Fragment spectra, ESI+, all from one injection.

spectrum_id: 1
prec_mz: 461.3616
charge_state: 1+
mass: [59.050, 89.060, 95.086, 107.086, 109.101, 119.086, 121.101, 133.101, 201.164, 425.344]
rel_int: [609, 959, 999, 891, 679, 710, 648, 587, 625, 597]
ion: ["C3H7O+", null, "C7H11+", "C8H11+", "C8H13+", "C9H11+", "C9H13+", "C10H13+", "C15H21+", null]
ID: Ion C29H49O4+, likely [M+H]+ of C29H48O4; structure open. Estimated probability 0.88. Observed at 3.4 min.

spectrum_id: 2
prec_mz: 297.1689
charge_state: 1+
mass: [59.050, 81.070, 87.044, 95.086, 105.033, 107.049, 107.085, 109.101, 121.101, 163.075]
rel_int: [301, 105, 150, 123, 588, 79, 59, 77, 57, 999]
ion: ["C3H7O+", "C6H9+", "C4H7O2+", "C7H11+", "C7H5O+", "C7H7O+", "C8H11+", "C8H13+", "C9H13+", "C10H11O2+"]
ID: Ion C16H25O5+, likely [M+H]+ of C16H24O5; structure open. Likely class: Benzene and substituted derivatives. Estimated probability 0.92. Observed at 3.4 min.
Possible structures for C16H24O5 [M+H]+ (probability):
- 19% CC(CO)OCC(C)OCC(C)OC(=O)c1ccccc1
- 5% 2-[2-(2-hydroxypropoxy)propoxy]propyl benzoate, CC(O)COC(C)COC(C)COC(=O)c1ccccc1
- 76% not listed

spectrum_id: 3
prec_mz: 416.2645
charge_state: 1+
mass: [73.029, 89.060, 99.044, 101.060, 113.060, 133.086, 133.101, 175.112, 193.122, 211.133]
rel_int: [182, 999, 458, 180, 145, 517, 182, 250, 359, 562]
ion: ["C3H5O2+", "C4H9O2+", "C5H7O2+", "C5H9O2+", "C6H9O2+", "C6H13O3+", "C10H13+", "C12H15O+", "C12H17O2+", "C12H19O3+"]
ID: Ion C21H38NO7+, likely [M+NH4]+ of C21H34O7; structure open. Estimated probability 0.92. Observed at 3.4 min.

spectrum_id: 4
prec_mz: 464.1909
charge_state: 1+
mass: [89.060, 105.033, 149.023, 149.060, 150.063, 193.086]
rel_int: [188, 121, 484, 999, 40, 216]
ion: ["C4H9O2+", "C7H5O+", "C8H5O3+", "C9H9O2+", null, "C11H13O3+"]
ID: Ion C23H30NO9+, likely [M+NH4]+ of C23H26O9; structure open. Likely class: Benzene and substituted derivatives. Estimated probability 0.99. Observed at 3.4 min.
Possible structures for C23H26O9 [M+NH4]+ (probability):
- 23% O=C(OCCOCCOC(=O)c1ccccc1C(=O)OCCOCCO)c1ccccc1 (in silico)
- 77% not listed

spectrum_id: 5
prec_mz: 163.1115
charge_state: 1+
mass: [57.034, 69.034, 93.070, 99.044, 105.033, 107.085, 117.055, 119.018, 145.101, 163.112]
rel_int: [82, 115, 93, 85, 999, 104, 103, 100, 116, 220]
ion: ["C3H5O+", "C4H5O+ (loss of C7H10)", "C7H9+ (loss of C4H6O)", null, "C7H5O+ (loss of C4H10)", "C8H11+ (loss of C3H4O)", null, null, "C11H13+ (loss of H2O)", "precursor"]
ID: Ion formula C11H15O+; adduct and structure open. Estimated probability 1.00. Observed at 3.4 min.

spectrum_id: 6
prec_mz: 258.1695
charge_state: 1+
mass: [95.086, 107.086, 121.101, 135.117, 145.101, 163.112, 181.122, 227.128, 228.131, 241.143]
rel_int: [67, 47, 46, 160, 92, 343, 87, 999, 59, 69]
ion: ["C7H11+", "C8H11+", "C9H13+", "C10H15+", "C11H13+", "C11H15O+ (loss of C2H9NO3)", "C11H17O2+ (loss of C2H7NO2)", "C12H19O4+ (loss of CH5N)", null, "C13H21O4+ (loss of NH3)"]
ID: Ion formula C13H24NO4+; adduct and structure open. Estimated probability 1.00. Observed at 3.4 min.

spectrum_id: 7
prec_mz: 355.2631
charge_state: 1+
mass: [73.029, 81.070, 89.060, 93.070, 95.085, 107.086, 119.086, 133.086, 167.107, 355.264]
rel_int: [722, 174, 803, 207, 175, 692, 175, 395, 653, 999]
ion: ["C3H5O2+", "C6H9+", null, "C7H9+", "C7H11+", "C8H11+", "C9H11+", null, "C10H15O2+", "precursor"]
ID: Ion formula C24H35O2+; adduct and structure open. Estimated probability 1.00. Observed at 3.4 min.

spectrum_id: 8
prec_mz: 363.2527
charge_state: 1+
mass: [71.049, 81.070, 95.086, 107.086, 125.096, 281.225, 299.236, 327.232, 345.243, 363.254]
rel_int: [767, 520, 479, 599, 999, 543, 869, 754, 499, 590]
ion: ["C4H7O+", "C6H9+", "C7H11+", "C8H11+", "C8H13O+", "C21H29+ (loss of CH6O4)", "C21H31O+ (loss of CH2O2 + H2O)", "C22H31O2+ (loss of 2 H2O)", "C22H33O3+ (loss of H2O)", "precursor"]
ID: Ion formula C22H35O4+; adduct and structure open. Estimated probability 0.99. Observed at 3.5 min.

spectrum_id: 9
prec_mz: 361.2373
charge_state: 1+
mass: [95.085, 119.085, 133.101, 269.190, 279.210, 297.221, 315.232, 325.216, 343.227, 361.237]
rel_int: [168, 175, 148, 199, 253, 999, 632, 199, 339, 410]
ion: ["C7H11+", "C9H11+", "C10H13+", "C19H25O+ (loss of C3H8O3)", "C21H27+ (loss of CH6O4)", "C21H29O+ (loss of CH2O2 + H2O)", "C21H31O2+ (loss of CH2O2)", "C22H29O2+ (loss of 2 H2O)", "C22H31O3+ (loss of H2O)", "precursor"]
ID: Ion C22H33O4+, likely [M+H]+ of C22H32O4; structure open. Estimated probability 0.95. Observed at 3.5 min.
Possible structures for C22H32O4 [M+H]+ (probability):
- 19% CC(C(=O)O)C1CCC2C3CCC4CC5CCC4(C)C3(O5)C(=O)CC12C
- 6% CC(C(=O)O)C1CCC2C3CCC4CC(=O)CCC4(C)C3C(=O)CC12C
- 5% CC(C(=O)O)C1CCC2C3CCC4CC(O)CCC4(C)C3=CC(=O)C12C
- 70% not listed

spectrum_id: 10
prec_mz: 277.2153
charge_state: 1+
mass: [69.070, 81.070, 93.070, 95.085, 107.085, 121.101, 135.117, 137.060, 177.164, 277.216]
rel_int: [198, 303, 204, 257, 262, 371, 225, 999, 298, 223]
ion: ["C5H9+", "C6H9+", "C7H9+", "C7H11+", "C8H11+", "C9H13+", "C10H15+", "C8H9O2+", "C13H21+", "precursor"]
ID: Formula only (level 4): ion C18H29O2+; adduct uncertain. Observed at 3.5 min.

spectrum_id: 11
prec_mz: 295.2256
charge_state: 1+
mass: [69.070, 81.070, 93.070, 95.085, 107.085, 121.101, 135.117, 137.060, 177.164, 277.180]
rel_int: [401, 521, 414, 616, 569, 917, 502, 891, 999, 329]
ion: ["C5H9+", "C6H9+", "C7H9+", "C7H11+", "C8H11+", "C9H13+", "C10H15+", "C8H9O2+", "C13H21+", null]
ID: Ion formula C18H31O3+; adduct and structure open. Estimated probability 1.00. Observed at 3.5 min.

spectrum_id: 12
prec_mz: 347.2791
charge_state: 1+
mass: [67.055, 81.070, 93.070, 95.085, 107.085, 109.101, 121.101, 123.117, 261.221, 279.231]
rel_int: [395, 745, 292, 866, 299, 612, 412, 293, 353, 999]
ion: ["C5H7+", "C6H9+", "C7H9+", "C7H11+", "C8H11+", "C8H13+", "C9H13+", "C9H15+", "C18H29O+ (loss of CH10O4)", "C18H31O2+ (loss of CH8O3)"]
ID: Ion C19H39O5+, likely [M+H]+ of C19H38O5; structure open. Likely class: Fatty Acyls. Estimated probability 0.97. Observed at 3.5 min.
Possible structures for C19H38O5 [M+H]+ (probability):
- 4% methyl 9,10,18-trihydroxyoctadecanoate, COC(=O)CCCCCCCC(O)C(O)CCCCCCCCO
- 4% 9,18-dihydroxy-10-methoxyoctadecanoic acid, COC(CCCCCCCCO)C(O)CCCCCCCC(=O)O
- 4% 10,18-dihydroxy-9-methoxyoctadecanoic acid, COC(CCCCCCCC(=O)O)C(O)CCCCCCCCO
- 88% not listed

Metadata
Source given for the study: environmental samples
Mass spectrometer: Q Exactive
Preparation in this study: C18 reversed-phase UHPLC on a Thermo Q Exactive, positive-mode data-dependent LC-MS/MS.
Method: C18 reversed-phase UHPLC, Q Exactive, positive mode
Project: EMP 500 Metabolomics
